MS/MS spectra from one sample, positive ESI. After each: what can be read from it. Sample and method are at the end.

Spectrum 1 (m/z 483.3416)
strong (>30%): 337.2518 [C24H33O+] 412.2820 [C26H38NO3+ loss of H9NO3]
medium (5-30%): 158.0809 [C7H12NO3+] 159.1160 [C12H15+] 161.1298 209.1297 211.1447 [C11H19N2O2+] 225.1610 227.1400 227.1795 [C17H23+] 319.2402 [C24H31+] 338.2531 413.2860 430.2950 [C26H40NO4+ loss of 2 H2O + NH3]
Assignment: [M+NH4]+ of C26H43NO6. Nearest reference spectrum glycocholic acid, C(NC(=O)CCC(C)C1CCC2C3C(O)CC4CC(O)CCC4(C)C3CC(O)C12C)C(=O)O; the fit is partial, so an isomer is as likely. Retention 5.0 min.

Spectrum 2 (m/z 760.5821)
strong (>30%): 184.0724 [C5H15NO4P+]
medium (5-30%): 105.1141 164.9243 185.0778 357.1123 412.2387 437.1947 453.1764 484.0149 523.1072 647.1686 665.7535 684.3727 702.9535
Assignment: [M+H]+ of PC 34:1, C42H82NO8P (rule-based lipid annotation). Only the total of carbons and double bonds is known. Retention 5.8 min.

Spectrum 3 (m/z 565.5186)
strong (>30%): 135.1163 [C10H15+] 149.1312 [C11H17+] 247.2414 [C18H31+] 265.2512 [C18H33O+] 266.2535
medium (5-30%): 95.0868 109.1019 [C8H13+] 121.1032 125.0960 [C8H13O+] 139.1102 [C9H15O+] 153.1284 163.1481 [C12H19+] 167.1427 [C11H19O+] 177.1643 [C13H21+]
Assignment: The ion is C36H69O4+. Likely class: Fatty Acyls. Retention 8.6 min.

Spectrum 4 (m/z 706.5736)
strong (>30%): 184.0732 [C5H15NO4P+]
medium (5-30%): 135.1156 [C10H15+] 185.0771 265.2729 272.1649 [C17H22NO2+] 293.1568 339.2910 [C24H37N+•] 340.2913 347.3008 365.3109 368.2271 462.3178 565.5461 566.5404
Assignment: [M+H]+ of PC O-31:0, C39H80NO7P (rule-based lipid annotation). Sum composition; the individual chains are not resolved. Retention 8.8 min.

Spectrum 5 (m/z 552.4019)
strong (>30%): 411.3823 [C26H51O3+] 412.3833
medium (5-30%): 127.1471 [C9H19+] 155.0122 198.0518 [C5H13NO5P+] 216.0609 [C5H15NO6P+] 255.2038 268.2600 285.0214 314.1351 [C11H25NO7P+] 380.3870 [C25H50NO+] 451.0518 451.4867 550.3957
Assignment: lysophosphatidylethanolamine; LPE 23:0; C28H58NO7P; [M+H]+. Retention 8.8 min.

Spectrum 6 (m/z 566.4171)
strong (>30%): 425.3976 [C27H53O3+] 426.4003
medium (5-30%): 109.1029 111.1179 153.1219 230.0686 [C10H15O4P+•] 254.2435 320.9790 367.1520 412.2306 427.4050 509.3992 564.3672 564.4324
Assignment: lysophosphatidylethanolamine; LPE 24:0; C29H60NO7P; [M+H]+. The spectrum gives chain length, not branching or attachment site. Retention 9.2 min.

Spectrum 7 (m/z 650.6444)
strong (>30%): 264.2665 [C18H34N+] 282.2775 [C18H36NO+]
medium (5-30%): 121.1023 142.0510 182.0613 252.2665 [C17H34N+] 264.3088 265.2727 536.5750 [C36H74NO+] 588.5536 632.6327 [C42H82NO2+ loss of H2O] 632.6752 647.5359 648.5240
Assignment: Lipid: Cer 18:1;O2/24:0 (C42H83NO3, [M+H]+). Retention 11.9 min.

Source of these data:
Organism or sample type: Homo sapiens
Acquired on: maXis
Study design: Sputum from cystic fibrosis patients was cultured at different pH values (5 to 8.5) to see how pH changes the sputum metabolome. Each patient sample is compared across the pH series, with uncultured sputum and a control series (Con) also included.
This injection: material: cystic fibrosis sputum; clinical group: cystic fibrosis; treatment: culture in medium at set pH; dose: pH 6.5
Dataset: WinCF pH Experiment Dec 2015
